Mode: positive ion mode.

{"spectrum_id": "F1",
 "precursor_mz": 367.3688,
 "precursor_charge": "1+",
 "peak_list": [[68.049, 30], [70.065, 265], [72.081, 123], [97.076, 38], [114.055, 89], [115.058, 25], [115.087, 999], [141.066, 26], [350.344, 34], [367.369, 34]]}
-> Ion C23H47N2O+, likely [M+H]+ of C23H46N2O; structure open. Confidence 0.78. Eluted at 9.8 min.
Fragment ions: 70.065 C4H8N+; 72.081 C4H10N+; 115.087 C5H11N2O+; 367.369 C23H47N2O+ precursor

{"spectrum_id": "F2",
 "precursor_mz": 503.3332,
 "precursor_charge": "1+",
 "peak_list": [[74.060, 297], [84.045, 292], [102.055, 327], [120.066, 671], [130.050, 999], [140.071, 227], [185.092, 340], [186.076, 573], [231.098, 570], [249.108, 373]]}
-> Ion C25H47N2O8+, likely [M+H]+ of C25H46N2O8; structure open. Likely class: Carboxylic acids and derivatives. Confidence 0.99. Eluted at 9.8 min.
Fragment ions: 74.060 C3H8NO+; 84.045 C4H6NO+; 102.055 C4H8NO2+; 120.066 C4H10NO3+; 130.050 C5H8NO3+; 140.071 C7H10NO2+; 185.092 C8H13N2O3+; 186.076 C8H12NO4+; 231.098 C9H15N2O5+; 249.108 C9H17N2O6+

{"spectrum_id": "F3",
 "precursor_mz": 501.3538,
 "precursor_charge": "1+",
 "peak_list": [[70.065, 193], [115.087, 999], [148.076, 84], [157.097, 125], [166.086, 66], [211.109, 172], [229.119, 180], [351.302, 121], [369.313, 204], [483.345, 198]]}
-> Composition C26H49N2O7+; not identified further. Confidence 0.94. Eluted at 10.0 min.
Fragment ions: 70.065 C4H8N+; 115.087 C5H11N2O+; 148.076 C9H10NO+; 157.097 C7H13N2O2+; 166.086 C9H12NO2+; 211.109 C10H15N2O3+; 229.119 C10H17N2O4+; 351.302 C21H39N2O2+ (loss of C5H10O5); 369.313 C21H41N2O3+ (loss of C5H8O4); 483.345 C26H47N2O6+ (loss of H2O)

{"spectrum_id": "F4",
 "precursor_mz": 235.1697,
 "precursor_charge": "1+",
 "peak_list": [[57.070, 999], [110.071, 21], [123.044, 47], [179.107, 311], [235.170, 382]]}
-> Composition C15H23O2+; not identified further. Confidence 1.00. Eluted at 10.0 min.
Fragment ions: 57.070 C4H9+ (loss of C11H14O2); 123.044 C7H7O2+ (loss of C8H16); 179.107 C11H15O2+ (loss of C4H8); 235.170 C15H23O2+ precursor

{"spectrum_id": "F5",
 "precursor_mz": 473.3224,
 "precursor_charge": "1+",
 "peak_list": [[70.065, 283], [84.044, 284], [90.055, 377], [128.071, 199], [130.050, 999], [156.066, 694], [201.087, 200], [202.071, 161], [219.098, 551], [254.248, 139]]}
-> Ion C24H45N2O7+, likely [M+H]+ of C24H44N2O7; structure open. Likely class: Carboxylic acids and derivatives. Confidence 0.99. Eluted at 10.0 min.
Fragment ions: 70.065 C4H8N+; 84.044 C4H6NO+; 90.055 C3H8NO2+; 128.071 C6H10NO2+; 130.050 C5H8NO3+; 156.066 C7H10NO3+; 201.087 C8H13N2O4+; 202.071 C8H12NO5+; 219.098 C8H15N2O5+; 254.248 C16H32NO+
Ranked candidates for C24H44N2O7 [M+H]+: CCCCCCCCCCCCCC(O)CC(=O)NC(CCC(=O)NC(C)C(=O)O)C(=O)O (in silico): 0.11; none of these: 0.89

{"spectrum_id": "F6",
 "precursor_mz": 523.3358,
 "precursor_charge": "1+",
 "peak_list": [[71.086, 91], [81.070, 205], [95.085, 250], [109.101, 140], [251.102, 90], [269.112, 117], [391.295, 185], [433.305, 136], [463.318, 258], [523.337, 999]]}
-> Composition C26H48N2NaO7+; not identified further. Another ion of the same compound would help confirm this. Confidence 0.92. Eluted at 10.0 min.
Fragment ions: 71.086 C5H11+; 81.070 C6H9+; 95.085 C7H11+; 109.101 C8H13+; 269.112 C12H17N2O5+; 463.318 C26H43N2O5+ (loss of H5NaO2); 523.337 C26H48N2NaO7+ precursor

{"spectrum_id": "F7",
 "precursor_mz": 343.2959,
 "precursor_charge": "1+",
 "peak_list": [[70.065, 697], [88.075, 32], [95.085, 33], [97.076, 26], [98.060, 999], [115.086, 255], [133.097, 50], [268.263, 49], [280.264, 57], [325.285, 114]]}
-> Composition C19H39N2O3+; not identified further. Confidence 1.00. Eluted at 10.0 min.
Fragment ions: 70.065 C4H8N+; 98.060 C5H8NO+; 115.086 C5H11N2O+; 133.097 C5H13N2O2+; 268.263 C17H34NO+ (loss of C2H5NO2); 280.264 C18H34NO+ (loss of CH5NO2); 325.285 C19H37N2O2+ (loss of H2O)

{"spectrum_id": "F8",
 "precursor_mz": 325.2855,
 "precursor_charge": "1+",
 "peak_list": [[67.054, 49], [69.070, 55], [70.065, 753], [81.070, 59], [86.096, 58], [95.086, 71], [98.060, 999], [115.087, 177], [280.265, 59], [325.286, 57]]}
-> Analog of Ornithine-C14:0 (CCCCCCCCCCCCCC(=O)NC(CCCN)C(=O)O); mass difference -18.0106, -H2O. That gives C19H37N2O2+. Probably water lost: an anhydro form, or an in-source dehydration ion of the same compound; the site is not known. The link is tentative. Eluted at 10.0 min.
Fragment ions: 67.054 C5H7+; 69.070 C5H9+; 70.065 C4H8N+; 81.070 C6H9+; 95.086 C7H11+; 98.060 C5H8NO+; 115.087 C5H11N2O+; 325.286 C19H37N2O2+ precursor

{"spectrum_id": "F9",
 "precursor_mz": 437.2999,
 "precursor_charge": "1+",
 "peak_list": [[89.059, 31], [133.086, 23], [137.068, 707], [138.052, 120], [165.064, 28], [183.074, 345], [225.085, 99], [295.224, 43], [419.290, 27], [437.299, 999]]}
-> Ion C22H42N2NaO5+, likely [M+Na]+ of C22H42N2O5; structure open. Likely class: Carboxylic acids and derivatives. Confidence 0.99. Eluted at 10.1 min.
Fragment ions: 137.068 C5H10N2NaO+; 138.052 C5H9NNaO2+; 183.074 C6H12N2NaO3+; 225.085 C8H14N2NaO4+; 437.299 C22H42N2NaO5+ precursor

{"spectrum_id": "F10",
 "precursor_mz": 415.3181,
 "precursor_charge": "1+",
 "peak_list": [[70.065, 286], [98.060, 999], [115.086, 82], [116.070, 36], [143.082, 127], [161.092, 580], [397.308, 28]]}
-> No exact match. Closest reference: 3-hydroxyhexadecanoyl L-2-aminoadipic acid, CCCCCCCCCCCCCC(O)CC(=O)NC(CCCC(=O)O)C(=O)O ([M+H]+ 416.3007), shifted by -0.9840 (+HN -O). So [M+H]+ of C22H42N2O5. The scaffold is a hypothesis. Eluted at 10.1 min.
Fragment ions: 70.065 C4H8N+; 98.060 C5H8NO+; 115.086 C5H11N2O+; 116.070 C5H10NO2+; 143.082 C6H11N2O2+; 161.092 C6H13N2O3+

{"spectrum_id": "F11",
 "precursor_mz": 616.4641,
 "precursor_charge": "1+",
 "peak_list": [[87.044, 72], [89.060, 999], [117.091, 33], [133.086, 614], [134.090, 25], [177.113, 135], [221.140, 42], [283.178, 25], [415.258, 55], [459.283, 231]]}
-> Ion C30H66NO11+, likely [M+NH4]+ of C30H62O11; structure open. Likely class: Organooxygen compounds. Confidence 0.94. Eluted at 10.1 min.
Fragment ions: 87.044 C4H7O2+; 89.060 C4H9O2+; 133.086 C6H13O3+; 177.113 C8H17O4+
Ranked candidates for C30H62O11 [M+NH4]+: CCCCCCCCCCOCCOCCOCCOCCOCCOCCOCCOCCOCCOCCO: 0.60; none of these: 0.40

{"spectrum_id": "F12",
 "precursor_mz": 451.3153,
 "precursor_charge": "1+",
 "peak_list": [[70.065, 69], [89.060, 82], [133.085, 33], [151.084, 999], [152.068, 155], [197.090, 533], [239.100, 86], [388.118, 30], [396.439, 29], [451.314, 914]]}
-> Ion C23H44N2NaO5+, likely [M+Na]+ of C23H44N2O5; structure open. Likely class: Carboxylic acids and derivatives. Confidence 0.98. Eluted at 10.1 min.
Fragment ions: 70.065 C4H8N+; 151.084 C6H12N2NaO+; 152.068 C6H11NNaO2+; 197.090 C7H14N2NaO3+; 239.100 C9H16N2NaO4+; 451.314 C23H44N2NaO5+ precursor

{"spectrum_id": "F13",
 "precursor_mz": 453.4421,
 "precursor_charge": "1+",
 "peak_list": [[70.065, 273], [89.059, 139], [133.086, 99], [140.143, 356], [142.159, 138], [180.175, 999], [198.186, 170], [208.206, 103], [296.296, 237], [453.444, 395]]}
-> Composition C28H57N2O2+; not identified further. Confidence 0.97. Eluted at 10.1 min.
Fragment ions: 70.065 C4H8N+; 140.143 C9H18N+; 142.159 C9H20N+; 180.175 C12H22N+; 198.186 C12H24NO+; 208.206 C14H26N+; 296.296 C19H38NO+ (loss of C9H19NO); 453.444 C28H57N2O2+ precursor

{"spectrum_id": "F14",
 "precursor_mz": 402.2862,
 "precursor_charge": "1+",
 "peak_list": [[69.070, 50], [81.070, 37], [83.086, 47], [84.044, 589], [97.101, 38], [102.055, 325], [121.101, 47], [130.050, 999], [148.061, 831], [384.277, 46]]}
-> Composition C21H40NO6+; not identified further. Likely class: Carboxylic acids and derivatives. Confidence 1.00. Eluted at 10.2 min.
Fragment ions: 69.070 C5H9+; 83.086 C6H11+; 84.044 C4H6NO+; 102.055 C4H8NO2+; 121.101 C9H13+; 130.050 C5H8NO3+; 148.061 C5H10NO4+

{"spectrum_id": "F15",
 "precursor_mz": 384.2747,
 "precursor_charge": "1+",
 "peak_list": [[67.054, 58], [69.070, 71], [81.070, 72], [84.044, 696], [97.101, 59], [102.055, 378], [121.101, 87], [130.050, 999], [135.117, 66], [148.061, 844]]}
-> Composition C21H38NO5+; not identified further. Likely class: Carboxylic acids and derivatives. Confidence 0.99. Eluted at 10.2 min.
Fragment ions: 67.054 C5H7+; 69.070 C5H9+; 81.070 C6H9+; 84.044 C4H6NO+; 97.101 C7H13+; 102.055 C4H8NO2+; 121.101 C9H13+; 130.050 C5H8NO3+; 135.117 C10H15+; 148.061 C5H10NO4+

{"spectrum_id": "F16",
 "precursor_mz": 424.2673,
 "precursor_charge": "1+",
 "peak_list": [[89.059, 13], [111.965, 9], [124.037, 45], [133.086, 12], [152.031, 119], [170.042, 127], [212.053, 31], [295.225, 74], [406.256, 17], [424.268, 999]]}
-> Ion C21H39NNaO6+, likely [M+Na]+ of C21H39NO6; structure open. Likely class: Carboxylic acids and derivatives. Confidence 0.99. Eluted at 10.2 min.
Fragment ions: 124.037 C4H7NNaO2+; 152.031 C5H7NNaO3+; 170.042 C5H9NNaO4+; 212.053 C7H11NNaO5+; 295.225 C16H32NaO3+ (loss of C5H7NO3); 406.256 C21H37NNaO5+ (loss of H2O); 424.268 C21H39NNaO6+ precursor

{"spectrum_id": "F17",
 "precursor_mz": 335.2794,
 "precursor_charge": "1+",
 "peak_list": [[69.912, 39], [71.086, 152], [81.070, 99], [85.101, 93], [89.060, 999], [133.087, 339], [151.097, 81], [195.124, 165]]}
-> Ion C18H39O5+, likely [M+H]+ of C18H38O5; structure open. Likely class: Organooxygen compounds. Confidence 0.97. Eluted at 10.2 min.
Fragment ions: 71.086 C5H11+; 81.070 C6H9+; 85.101 C6H13+; 151.097 C6H15O4+ (loss of C12H24O)
Ranked candidates for C18H38O5 [M+H]+: 2-[2-[2-(2-decoxyethoxy)ethoxy]ethoxy]ethanol, CCCCCCCCCCOCCOCCOCCOCCO: 0.44; 2-[2-[2-[2-(8-methylnonoxy)ethoxy]ethoxy]ethoxy]ethanol, CC(C)CCCCCCCOCCOCCOCCOCCO: 0.04; 2-[2-[2-[2-(3-methylnonoxy)ethoxy]ethoxy]ethoxy]ethanol, CCCCCCC(C)CCOCCOCCOCCOCCO: 0.03; none of these: 0.49

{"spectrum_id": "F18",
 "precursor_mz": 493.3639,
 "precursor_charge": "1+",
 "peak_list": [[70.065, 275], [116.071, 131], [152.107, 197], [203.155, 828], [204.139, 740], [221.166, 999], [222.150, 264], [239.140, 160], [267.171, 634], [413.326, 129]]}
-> Tentative composition C28H49N2O5+. Confidence 0.73. Eluted at 10.3 min.
Fragment ions: 70.065 C4H8N+; 116.071 C5H10NO2+; 152.107 C9H14NO+; 203.155 C13H19N2+; 204.139 C13H18NO+; 221.166 C13H21N2O+; 222.150 C13H20NO2+; 239.140 C12H19N2O3+; 267.171 C14H23N2O3+; 413.326 C24H45O5+ (loss of C4H4N2)

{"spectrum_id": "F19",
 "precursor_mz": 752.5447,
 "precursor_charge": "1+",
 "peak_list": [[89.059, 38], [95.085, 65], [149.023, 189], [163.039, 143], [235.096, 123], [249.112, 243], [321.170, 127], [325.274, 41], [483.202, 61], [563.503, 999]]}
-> Lipid: PG 33:1 (C39H75O10P, [M+NH4]+). Eluted at 10.3 min.
Fragment ions: 95.085 C7H11+; 149.023 C8H5O3+; 163.039 C9H7O3+; 235.096 C13H15O4+; 249.112 C14H17O4+; 321.170 C18H25O5+; 325.274 C20H37O3+; 563.503 C36H67O4+ (loss of C3H12NO6P)

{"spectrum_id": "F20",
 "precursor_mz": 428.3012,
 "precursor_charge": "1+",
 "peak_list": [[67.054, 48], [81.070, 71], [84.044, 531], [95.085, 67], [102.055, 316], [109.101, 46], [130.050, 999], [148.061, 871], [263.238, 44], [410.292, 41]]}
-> Ion C23H42NO6+, likely [M+H]+ of C23H41NO6; structure open. Likely class: Carboxylic acids and derivatives. Confidence 0.95. Eluted at 10.3 min.
Fragment ions: 67.054 C5H7+; 81.070 C6H9+; 84.044 C4H6NO+; 95.085 C7H11+; 102.055 C4H8NO2+; 109.101 C8H13+; 130.050 C5H8NO3+; 148.061 C5H10NO4+; 263.238 C18H31O+ (loss of C5H11NO5)

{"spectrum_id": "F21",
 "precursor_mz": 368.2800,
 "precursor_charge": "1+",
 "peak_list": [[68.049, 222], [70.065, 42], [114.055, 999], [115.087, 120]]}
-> Composition C21H38NO4+; not identified further. Likely class: Carboxylic acids and derivatives. Confidence 0.99. Eluted at 10.4 min.
Fragment ions: 68.049 C4H6N+; 70.065 C4H8N+; 114.055 C5H8NO2+

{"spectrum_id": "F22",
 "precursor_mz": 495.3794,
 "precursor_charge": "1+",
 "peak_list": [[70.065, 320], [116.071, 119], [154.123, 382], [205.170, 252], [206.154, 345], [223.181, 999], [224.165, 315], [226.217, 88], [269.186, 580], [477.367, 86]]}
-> Ion C28H51N2O5+, likely [M+H]+ of C28H50N2O5; structure open. Likely class: Carboxylic acids and derivatives. Confidence 0.80. Eluted at 10.5 min.
Fragment ions: 70.065 C4H8N+; 116.071 C5H10NO2+; 154.123 C9H16NO+; 205.170 C13H21N2+; 206.154 C13H20NO+; 223.181 C13H23N2O+; 224.165 C13H22NO2+; 226.217 C14H28NO+; 269.186 C14H25N2O3+; 477.367 C28H49N2O4+ (loss of H2O)

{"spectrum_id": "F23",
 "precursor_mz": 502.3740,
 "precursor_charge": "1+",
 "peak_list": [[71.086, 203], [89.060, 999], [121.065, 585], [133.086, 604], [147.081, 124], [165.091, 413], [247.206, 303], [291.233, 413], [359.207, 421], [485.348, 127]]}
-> Composition C27H52NO7+; not identified further. Likely class: Benzene and substituted derivatives. Confidence 1.00. Eluted at 10.6 min.
Fragment ions: 71.086 C5H11+; 121.065 C8H9O+; 147.081 C10H11O+; 165.091 C10H13O2+; 247.206 C17H27O+; 359.207 C18H31O7+ (loss of C9H21N); 485.348 C27H49O7+ (loss of NH3)

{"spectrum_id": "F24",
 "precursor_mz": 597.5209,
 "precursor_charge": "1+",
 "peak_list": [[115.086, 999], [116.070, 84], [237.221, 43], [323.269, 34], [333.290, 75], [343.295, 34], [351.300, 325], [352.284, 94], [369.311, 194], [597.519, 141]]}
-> Ion C35H69N2O5+, likely [M+H]+ of C35H68N2O5; structure open. Likely class: Carboxylic acids and derivatives. Confidence 0.99. Eluted at 10.8 min.
Fragment ions: 115.086 C5H11N2O+; 116.070 C5H10NO2+; 237.221 C16H29O+; 351.300 C21H39N2O2+; 352.284 C21H38NO3+; 369.311 C21H41N2O3+; 597.519 C35H69N2O5+ precursor
Ranked candidates for C35H68N2O5 [M+H]+: CCCCCCCCCCCCCC(=O)OC(CCCCCCCCCCCCC)CC(=O)NC(CCCN)C(=O)O (in silico): 0.16; none of these: 0.84

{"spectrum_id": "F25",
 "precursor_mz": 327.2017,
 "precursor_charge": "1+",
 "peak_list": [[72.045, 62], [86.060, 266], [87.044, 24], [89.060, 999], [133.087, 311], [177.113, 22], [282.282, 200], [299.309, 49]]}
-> Composition C14H31O8+; not identified further. Likely class: Organooxygen compounds. Possibly formed in the source. Confidence 0.99. Eluted at 10.8 min.
Fragment ions: 89.060 C4H9O2+; 133.087 C6H13O3+ (loss of C8H18O5)

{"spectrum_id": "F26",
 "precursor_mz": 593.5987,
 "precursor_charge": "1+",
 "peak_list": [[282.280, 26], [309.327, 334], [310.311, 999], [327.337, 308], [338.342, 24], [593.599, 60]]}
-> Composition C38H77N2O2+; not identified further. Likely class: Fatty Acyls. Confidence 1.00. Eluted at 10.9 min.
Fragment ions: 309.327 C20H41N2+; 310.311 C20H40NO+; 327.337 C20H43N2O+; 593.599 C38H77N2O2+ precursor

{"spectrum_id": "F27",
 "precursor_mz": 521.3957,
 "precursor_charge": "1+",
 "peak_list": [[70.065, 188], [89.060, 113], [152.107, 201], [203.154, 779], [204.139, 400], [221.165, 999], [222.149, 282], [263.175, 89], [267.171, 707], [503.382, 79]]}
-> Tentative composition C30H53N2O5+. Confidence 0.77. Eluted at 10.9 min.
Fragment ions: 70.065 C4H8N+; 152.107 C9H14NO+; 203.154 C13H19N2+; 204.139 C13H18NO+; 221.165 C13H21N2O+; 222.149 C13H20NO2+; 263.175 C15H23N2O2+; 267.171 C14H23N2O3+

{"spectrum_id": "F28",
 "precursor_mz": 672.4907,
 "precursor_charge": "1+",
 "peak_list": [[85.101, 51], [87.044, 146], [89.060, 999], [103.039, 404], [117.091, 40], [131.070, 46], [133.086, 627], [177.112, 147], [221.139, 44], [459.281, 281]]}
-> Ion C33H70NO12+, likely [M+NH4]+ of C33H66O12; structure open. Likely class: Carboxylic acids and derivatives. Confidence 0.97. Eluted at 10.9 min.
Fragment ions: 85.101 C6H13+; 87.044 C4H7O2+; 89.060 C4H9O2+; 103.039 C4H7O3+; 117.091 C6H13O2+; 131.070 C6H11O3+; 133.086 C6H13O3+; 177.112 C8H17O4+; 221.139 C10H21O5+; 459.281 C20H43O11+

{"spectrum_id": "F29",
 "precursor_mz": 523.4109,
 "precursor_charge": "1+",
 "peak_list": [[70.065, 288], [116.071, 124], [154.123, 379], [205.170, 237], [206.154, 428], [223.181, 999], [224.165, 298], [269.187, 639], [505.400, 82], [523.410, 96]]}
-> Tentative composition C30H55N2O5+. Likely class: Carboxylic acids and derivatives. Confidence 0.81. Eluted at 11.1 min.
Fragment ions: 70.065 C4H8N+; 116.071 C5H10NO2+; 154.123 C9H16NO+; 205.170 C13H21N2+; 206.154 C13H20NO+; 223.181 C13H23N2O+; 224.165 C13H22NO2+; 269.187 C14H25N2O3+; 505.400 C30H53N2O4+ (loss of H2O); 523.410 C30H55N2O5+ precursor

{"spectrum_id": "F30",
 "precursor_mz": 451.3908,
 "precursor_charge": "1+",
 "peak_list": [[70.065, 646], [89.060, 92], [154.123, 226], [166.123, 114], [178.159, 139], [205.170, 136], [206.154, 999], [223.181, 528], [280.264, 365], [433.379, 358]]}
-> Composition C27H51N2O3+; not identified further. Confidence 0.98. Eluted at 11.1 min.
Fragment ions: 70.065 C4H8N+; 154.123 C9H16NO+; 166.123 C10H16NO+; 178.159 C12H20N+; 205.170 C13H21N2+; 206.154 C13H20NO+; 223.181 C13H23N2O+; 280.264 C18H34NO+ (loss of C9H17NO2); 433.379 C27H49N2O2+ (loss of H2O)

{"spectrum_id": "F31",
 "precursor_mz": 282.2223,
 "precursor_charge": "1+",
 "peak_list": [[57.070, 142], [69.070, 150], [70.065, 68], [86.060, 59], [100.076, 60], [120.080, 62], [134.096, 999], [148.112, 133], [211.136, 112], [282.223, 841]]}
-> Ion C20H28N+, likely [M+H]+ of C20H27N; structure open. Likely class: Benzene and substituted derivatives. Confidence 0.93. Eluted at 11.3 min.
Fragment ions: 57.070 C4H9+; 69.070 C5H9+; 70.065 C4H8N+; 120.080 C8H10N+ (loss of C12H18); 134.096 C9H12N+ (loss of C11H16); 148.112 C10H14N+ (loss of C10H14); 211.136 C15H17N+•; 282.223 C20H28N+ precursor
Ranked candidates for C20H27N [M+H]+: N-phenyl-4-(2,4,4-trimethylpentan-2-yl)aniline, CC(C)(C)CC(C)(C)c1ccc(Nc2ccccc2)cc1: 0.10; DBDPA, CC(C)(C)c1ccc(Nc2ccc(C(C)(C)C)cc2)cc1: 0.10; none of these: 0.80

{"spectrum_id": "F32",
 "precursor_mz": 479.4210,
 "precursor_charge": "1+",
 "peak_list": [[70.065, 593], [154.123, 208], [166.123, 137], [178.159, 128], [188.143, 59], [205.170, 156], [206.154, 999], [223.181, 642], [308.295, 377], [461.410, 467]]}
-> Composition C29H55N2O3+; not identified further. Confidence 0.98. Eluted at 11.7 min.
Fragment ions: 70.065 C4H8N+; 154.123 C9H16NO+; 166.123 C10H16NO+; 178.159 C12H20N+; 188.143 C13H18N+; 205.170 C13H21N2+; 206.154 C13H20NO+; 223.181 C13H23N2O+; 308.295 C20H38NO+ (loss of C9H17NO2); 461.410 C29H53N2O2+ (loss of H2O)

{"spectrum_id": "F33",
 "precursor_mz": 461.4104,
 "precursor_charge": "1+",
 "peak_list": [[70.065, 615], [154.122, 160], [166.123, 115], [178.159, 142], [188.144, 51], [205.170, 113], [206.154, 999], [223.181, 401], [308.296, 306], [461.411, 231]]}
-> Composition C29H53N2O2+; not identified further. Confidence 0.94. Possibly an in-source product of F32. Eluted at 11.7 min.
Fragment ions: 70.065 C4H8N+; 154.122 C9H16NO+; 166.123 C10H16NO+; 178.159 C12H20N+; 188.144 C13H18N+; 205.170 C13H21N2+; 206.154 C13H20NO+; 223.181 C13H23N2O+; 308.296 C20H38NO+ (loss of C9H15NO); 461.411 C29H53N2O2+ precursor

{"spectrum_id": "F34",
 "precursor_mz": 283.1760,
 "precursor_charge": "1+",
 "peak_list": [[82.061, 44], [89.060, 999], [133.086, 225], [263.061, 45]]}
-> Composition C12H27O7+; not identified further. Likely class: Organooxygen compounds. Possibly formed in the source. Confidence 1.00. Eluted at 11.8 min.
Fragment ions: 89.060 C4H9O2+ (loss of C8H18O5); 133.086 C6H13O3+ (loss of C6H14O4)

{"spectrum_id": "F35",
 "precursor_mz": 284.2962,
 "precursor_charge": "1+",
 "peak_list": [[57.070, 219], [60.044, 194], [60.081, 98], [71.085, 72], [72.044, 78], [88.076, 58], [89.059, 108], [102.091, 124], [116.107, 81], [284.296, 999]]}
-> Composition C18H38NO+; not identified further. Possibly formed in the source. Confidence 1.00. Eluted at 11.8 min.
Fragment ions: 57.070 C4H9+; 60.044 C2H6NO+; 60.081 C3H10N+; 71.085 C5H11+; 72.044 C3H6NO+; 88.076 C4H10NO+ (loss of C14H28); 102.091 C5H12NO+ (loss of C13H26); 116.107 C6H14NO+ (loss of C12H24); 284.296 C18H38NO+ precursor

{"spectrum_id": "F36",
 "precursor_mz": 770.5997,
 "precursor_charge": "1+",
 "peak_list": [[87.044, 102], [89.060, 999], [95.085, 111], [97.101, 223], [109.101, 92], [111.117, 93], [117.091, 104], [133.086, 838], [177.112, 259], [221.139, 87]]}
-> Ion C40H84NO12+, likely [M+NH4]+ of C40H80O12; structure open. Likely class: Organooxygen compounds. Confidence 0.96. Eluted at 12.1 min.
Fragment ions: 87.044 C4H7O2+; 89.060 C4H9O2+; 95.085 C7H11+; 97.101 C7H13+; 109.101 C8H13+; 111.117 C8H15+; 117.091 C6H13O2+; 133.086 C6H13O3+; 177.112 C8H17O4+; 221.139 C10H21O5+
Ranked candidates for C40H80O12 [M+NH4]+: CCCCCCCCC=CCCCCCCCCOCCOCCOCCOCCOCCOCCOCCOCCOCCOCCOCCO (in silico): 0.20; none of these: 0.80

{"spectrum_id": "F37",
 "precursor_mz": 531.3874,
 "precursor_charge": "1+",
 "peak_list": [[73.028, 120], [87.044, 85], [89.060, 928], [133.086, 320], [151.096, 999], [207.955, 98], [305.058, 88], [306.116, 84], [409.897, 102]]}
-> Ion C27H56NaO8+, likely [M+Na]+ of C27H56O8; structure open. Likely class: Organooxygen compounds. Another ion of the same compound would help confirm this. Confidence 0.92. Eluted at 13.0 min.
Fragment ions: 73.028 C3H5O2+; 87.044 C4H7O2+; 151.096 C6H15O4+

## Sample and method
Species: Burkholderia
Acquired on: Orbitrap ID-X
Preparation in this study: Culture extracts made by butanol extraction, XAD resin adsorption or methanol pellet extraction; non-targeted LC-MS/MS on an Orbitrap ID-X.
Run details: extract: butanol; medium: M20; method: Orbitrap ID-X LC-MS/MS
Title: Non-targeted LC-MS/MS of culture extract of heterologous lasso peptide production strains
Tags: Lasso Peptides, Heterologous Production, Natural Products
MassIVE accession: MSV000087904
